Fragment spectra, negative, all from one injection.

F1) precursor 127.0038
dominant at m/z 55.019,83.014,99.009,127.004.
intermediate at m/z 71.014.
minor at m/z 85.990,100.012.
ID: Ion C5H3O4-, likely [M-H]- of C5H4O4; structure open. Estimated probability 0.98. Energy setting: 27.5.
Fragment ions: 127.004: C5H3O4- precursor; 99.009: C4H3O3- loss of CO; 83.014: C4H3O2- loss of CO2; 71.014: C3H3O2- loss of C2O2; 55.019: C3H3O- loss of C2O3
Ranked candidates for C5H4O4 [M-H]-: 2,5-dioxopent-3-enoic acid, O=CC=CC(=O)C(=O)O 13%; 3-hydroxy-4-methylfuran-2,5-dione, CC1=C(O)C(=O)OC1=O 9%; none of these 78%

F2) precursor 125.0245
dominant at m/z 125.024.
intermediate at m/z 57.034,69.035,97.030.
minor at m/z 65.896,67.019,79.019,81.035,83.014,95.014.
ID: Ion formula C6H5O3-; adduct and structure open. Likely class: Phenols. Estimated probability 1.00. Energy setting: 27.5.
Fragment ions: 125.024: C6H5O3- precursor; 97.030: C5H5O2- loss of CO; 95.014: C5H3O2- loss of CH2O; 83.014: C4H3O2- loss of C2H2O; 81.035: C5H5O- loss of CO2; 79.019: C5H3O- loss of CH2O2; 69.035: C4H5O- loss of C2O2; 67.019: C4H3O- loss of C2H2O2

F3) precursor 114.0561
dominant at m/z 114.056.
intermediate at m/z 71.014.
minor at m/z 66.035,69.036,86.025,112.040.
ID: Ion C5H8NO2-, likely [M-H]- of C5H9NO2; structure open. Estimated probability 0.96. Energy setting: 27.5.
Fragment ions: 114.056: C5H8NO2- precursor; 86.025: C3H4NO2- loss of C2H4; 71.014: C3H3O2- loss of C2H5N; 69.036: C4H5O- loss of CH3NO; 66.035: C4H4N- loss of CH4O2
Ranked candidates for C5H9NO2 [M-H]-: 3-aminocyclobutane-1-carboxylic acid, NC1CC(C(=O)O)C1 14%; 4-methylazetidine-2-carboxylic acid, CC1CC(C(=O)O)N1 5%; 1-methylazetidine-2-carboxylic acid, CN1CCC1C(=O)O 4%; 2-aminocyclobutane-1-carboxylic acid, NC1CCC1C(=O)O 4%; none of these 73%

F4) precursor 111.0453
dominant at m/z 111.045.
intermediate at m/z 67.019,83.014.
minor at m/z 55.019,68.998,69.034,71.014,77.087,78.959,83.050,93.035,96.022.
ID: Ion formula C6H7O2-; adduct and structure open. Estimated probability 1.00. Energy setting: 27.5.
Fragment ions: 111.045: C6H7O2- precursor; 96.022: C5H4O2-•; 93.035: C6H5O- loss of H2O; 83.050: C5H7O- loss of CO; 83.014: C4H3O2- loss of C2H4; 71.014: C3H3O2- loss of C3H4; 69.034: C4H5O- loss of C2H2O; 68.998: C3HO2- loss of C3H6; 67.019: C4H3O- loss of C2H4O; 55.019: C3H3O- loss of C3H4O

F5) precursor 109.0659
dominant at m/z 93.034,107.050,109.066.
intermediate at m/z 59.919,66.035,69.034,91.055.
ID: Ion C7H9O-, likely [M-H]- of C7H10O; structure open. Estimated probability 0.98. Energy setting: 27.5.
Fragment ions: 109.066: C7H9O- precursor; 93.034: C6H5O- loss of CH4; 91.055: C7H7- loss of H2O; 69.034: C4H5O- loss of C3H4
Ranked candidates for C7H10O [M-H]-: hepta-2,4-dienal, CCC=CC=CC=O 35%; 6-methylcyclohexa-1,4-dien-1-ol, CC1C=CCC=C1O 9%; 6-methylcyclohexa-1,3-dien-1-ol, CC1CC=CC=C1O 3%; none of these 53%

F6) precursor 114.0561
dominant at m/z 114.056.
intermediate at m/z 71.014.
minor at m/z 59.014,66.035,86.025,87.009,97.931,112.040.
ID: Ion C5H8NO2-, likely [M-H]- of C5H9NO2; structure open. Estimated probability 0.96. Energy setting: 27.5.
Fragment ions: 114.056: C5H8NO2- precursor; 86.025: C3H4NO2- loss of C2H4; 71.014: C3H3O2- loss of C2H5N; 66.035: C4H4N- loss of CH4O2; 59.014: C2H3O2- loss of C3H5N
Ranked candidates for C5H9NO2 [M-H]-: 3-aminocyclobutane-1-carboxylic acid, NC1CC(C(=O)O)C1 14%; 4-methylazetidine-2-carboxylic acid, CC1CC(C(=O)O)N1 5%; 1-methylazetidine-2-carboxylic acid, CN1CCC1C(=O)O 4%; 2-aminocyclobutane-1-carboxylic acid, NC1CCC1C(=O)O 4%; none of these 73%

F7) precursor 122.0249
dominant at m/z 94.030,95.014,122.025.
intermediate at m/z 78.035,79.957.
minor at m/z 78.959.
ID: Ion C6H4NO2-, likely [M-H]- of C6H5NO2; structure open. Estimated probability 0.99. Energy setting: 27.5.
Fragment ions: 122.025: C6H4NO2- precursor; 95.014: C5H3O2- loss of HCN; 94.030: C5H4NO- loss of CO; 78.035: C5H4N- loss of CO2
Ranked candidates for C6H5NO2 [M-H]-: O=C1C=CC(=NO)C=C1 34%; 2-hydroxy-4-iminocyclohexa-2,5-dien-1-one, N=C1C=CC(=O)C(O)=C1 9%; nicotinic acid, O=C(O)c1cccnc1 6%; 5-iminocyclohex-2-ene-1,4-dione, N=C1CC(=O)C=CC1=O 3%; none of these 48%

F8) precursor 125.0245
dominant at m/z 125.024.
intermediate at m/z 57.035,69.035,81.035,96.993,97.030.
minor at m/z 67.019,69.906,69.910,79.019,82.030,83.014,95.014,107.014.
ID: Ion formula C6H5O3-; adduct and structure open. Likely class: Phenols. Estimated probability 1.00. Energy setting: 27.5.
Fragment ions: 125.024: C6H5O3- precursor; 97.030: C5H5O2- loss of CO; 96.993: C4HO3- loss of C2H4; 95.014: C5H3O2- loss of CH2O; 83.014: C4H3O2- loss of C2H2O; 81.035: C5H5O- loss of CO2; 79.019: C5H3O- loss of CH2O2; 69.035: C4H5O- loss of C2O2; 67.019: C4H3O- loss of C2H2O2

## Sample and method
Source given for the study: Calliandra haematocephala
Instrument: Q Exactive
Data set: Reference metabolome of Calliandra haematocephala, several tissues, redundant spectra removed
